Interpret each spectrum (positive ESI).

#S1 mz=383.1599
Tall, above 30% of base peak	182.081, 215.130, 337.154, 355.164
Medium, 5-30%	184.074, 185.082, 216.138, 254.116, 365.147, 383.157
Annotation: Ion C21H23N2O5+, likely [M+H]+ of C21H22N2O5; structure open. tR 8.2 min.
Candidates for C21H22N2O5 [M+H]+, with the chance of each: 3-hydroxysperadine A, CC(O)=C1C(=O)C2C3C(Cc4cccc5c4C3(O)C(=O)N5C)C(C)(C)N2C1=O (30%) | other (70%)
Peaks: 383.157 = C21H23N2O5+ precursor | 365.147 = C21H21N2O4+ (H2O lost) | 355.164 = C20H23N2O4+ (CO lost) | 337.154 = C20H21N2O3+ (CH2O2 lost) | 254.116 = C16H16NO2+ (C5H7NO3 lost) | 216.138 = C14H18NO+ (C7H5NO4 lost) | 215.130 = C14H17NO+• | 182.081 = C9H12NO3+

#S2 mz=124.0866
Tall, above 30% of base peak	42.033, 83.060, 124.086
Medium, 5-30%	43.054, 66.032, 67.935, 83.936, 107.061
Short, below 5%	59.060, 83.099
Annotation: Ion formula C6H10N3+; adduct and structure open. tR 8.3 min.
Peaks: 124.086 = C6H10N3+ precursor | 107.061 = C6H7N2+ (NH3 lost) | 83.060 = C4H7N2+ (C2H3N lost) | 43.054 = C3H7+ (C3H3N3 lost) | 42.033 = C2H4N+ (C4H6N2 lost)

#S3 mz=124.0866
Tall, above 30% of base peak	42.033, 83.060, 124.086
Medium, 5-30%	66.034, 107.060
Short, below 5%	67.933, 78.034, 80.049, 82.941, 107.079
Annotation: Ion formula C6H10N3+; adduct and structure open. tR 8.4 min.
Peaks: 124.086 = C6H10N3+ precursor | 107.060 = C6H7N2+ (NH3 lost) | 83.060 = C4H7N2+ (C2H3N lost) | 78.034 = C5H4N+ (CH6N2 lost) | 66.034 = C4H4N+ (C2H6N2 lost) | 42.033 = C2H4N+ (C4H6N2 lost)

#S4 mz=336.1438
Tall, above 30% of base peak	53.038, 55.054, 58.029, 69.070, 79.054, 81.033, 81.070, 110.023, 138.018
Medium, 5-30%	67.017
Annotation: Ion C17H22NO6+, likely [M+H]+ of C17H21NO6; structure open. tR 8.4 min.
Peaks: 138.018 = C6H4NO3+ (C11H18O3 lost) | 110.023 = C5H4NO2+ | 81.070 = C6H9+ | 81.033 = C5H5O+ | 79.054 = C6H7+ | 69.070 = C5H9+ | 67.017 = C4H3O+ | 58.029 = C2H4NO+ | 55.054 = C4H7+ | 53.038 = C4H5+

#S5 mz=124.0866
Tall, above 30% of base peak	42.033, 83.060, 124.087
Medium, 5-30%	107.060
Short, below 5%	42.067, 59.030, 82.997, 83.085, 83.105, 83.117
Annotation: Ion formula C6H10N3+; adduct and structure open. tR 8.3 min.
Peaks: 124.087 = C6H10N3+ precursor | 107.060 = C6H7N2+ (NH3 lost) | 83.060 = C4H7N2+ (C2H3N lost) | 42.033 = C2H4N+ (C4H6N2 lost)

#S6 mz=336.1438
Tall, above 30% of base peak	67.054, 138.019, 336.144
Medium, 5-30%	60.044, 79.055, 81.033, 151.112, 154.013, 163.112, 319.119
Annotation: Ion formula C17H22NO6+; adduct and structure open. tR 8.4 min.
Peaks: 336.144 = C17H22NO6+ precursor | 163.112 = C11H15O+ (C6H7NO5 lost) | 154.013 = C6H4NO4+ (C11H18O2 lost) | 151.112 = C10H15O+ (C7H7NO5 lost) | 138.019 = C6H4NO3+ (C11H18O3 lost) | 81.033 = C5H5O+ | 79.055 = C6H7+ | 67.054 = C5H7+ | 60.044 = C2H6NO+

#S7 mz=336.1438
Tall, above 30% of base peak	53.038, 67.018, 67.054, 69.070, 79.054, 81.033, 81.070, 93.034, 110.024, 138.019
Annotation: Ion C17H22NO6+, likely [M+H]+ of C17H21NO6; structure open. tR 8.4 min.
Peaks: 138.019 = C6H4NO3+ (C11H18O3 lost) | 110.024 = C5H4NO2+ | 93.034 = C6H5O+ | 81.070 = C6H9+ | 81.033 = C5H5O+ | 79.054 = C6H7+ | 69.070 = C5H9+ | 67.054 = C5H7+ | 67.018 = C4H3O+ | 53.038 = C4H5+

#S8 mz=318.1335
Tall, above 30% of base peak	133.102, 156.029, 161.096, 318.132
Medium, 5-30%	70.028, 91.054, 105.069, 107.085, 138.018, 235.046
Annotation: Ion formula C17H20NO5+; adduct and structure open. Another ion of the same compound would help confirm this. tR 8.4 min.
Peaks: 318.132 = C17H20NO5+ precursor | 235.046 = C11H9NO5+• | 161.096 = C11H13O+ (C6H7NO4 lost) | 156.029 = C6H6NO4+ (C11H14O lost) | 138.018 = C6H4NO3+ (C11H16O2 lost) | 107.085 = C8H11+ | 105.069 = C8H9+ | 91.054 = C7H7+ | 70.028 = C3H4NO+

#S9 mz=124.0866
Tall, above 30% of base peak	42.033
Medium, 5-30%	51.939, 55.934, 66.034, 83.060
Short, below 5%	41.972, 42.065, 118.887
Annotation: Ion C6H10N3+, likely [M+H]+ of C6H9N3; structure open. tR 8.2 min.
Candidates for C6H9N3 [M+H]+, with the chance of each: 2,4,6-trimethyl-1,3,5-triazine, Cc1nc(C)nc(C)n1 (18%) | 2-amino-4,6-dimethylpyrimidine, Cc1cc(C)nc(N)n1 (5%) | Cyanomethine, Cc1cc(N)nc(C)n1 (4%) | other (73%)
Peaks: 83.060 = C4H7N2+ (C2H3N lost) | 66.034 = C4H4N+ (C2H6N2 lost) | 42.033 = C2H4N+ (C4H6N2 lost)

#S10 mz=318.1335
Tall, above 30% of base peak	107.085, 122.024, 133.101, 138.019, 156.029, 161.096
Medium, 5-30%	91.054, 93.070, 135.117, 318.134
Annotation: Ion formula C17H20NO5+; adduct and structure open. Another ion of the same compound would help confirm this. tR 8.4 min.
Peaks: 318.134 = C17H20NO5+ precursor | 161.096 = C11H13O+ (C6H7NO4 lost) | 156.029 = C6H6NO4+ (C11H14O lost) | 138.019 = C6H4NO3+ (C11H16O2 lost) | 135.117 = C10H15+ (C7H5NO5 lost) | 133.101 = C10H13+ (C7H7NO5 lost) | 122.024 = C6H4NO2+ (C11H16O3 lost) | 107.085 = C8H11+ | 93.070 = C7H9+ | 91.054 = C7H7+

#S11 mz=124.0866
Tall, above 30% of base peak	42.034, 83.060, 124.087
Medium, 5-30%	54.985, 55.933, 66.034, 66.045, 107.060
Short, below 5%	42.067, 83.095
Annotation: Ion formula C6H10N3+; adduct and structure open. tR 8.2 min.
Peaks: 124.087 = C6H10N3+ precursor | 107.060 = C6H7N2+ (NH3 lost) | 83.060 = C4H7N2+ (C2H3N lost) | 66.034 = C4H4N+ (C2H6N2 lost) | 42.034 = C2H4N+ (C4H6N2 lost)

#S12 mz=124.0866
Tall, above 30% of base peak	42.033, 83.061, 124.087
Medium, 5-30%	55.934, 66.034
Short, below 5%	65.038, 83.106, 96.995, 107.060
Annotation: Ion formula C6H10N3+; adduct and structure open. tR 8.3 min.
Peaks: 124.087 = C6H10N3+ precursor | 83.061 = C4H7N2+ (C2H3N lost) | 66.034 = C4H4N+ (C2H6N2 lost) | 42.033 = C2H4N+ (C4H6N2 lost)

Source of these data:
Organism or sample type: Aspergillus section Flavi
MS platform: Agilent Quadrupole Time-of-Flight LC/MS
This injection: medium: Czapek yeast agar (CYA); time: 7 days; extract: isopropanol:ethyl acetate (1:3) with 1% formic acid; material: agar culture plugs
Study: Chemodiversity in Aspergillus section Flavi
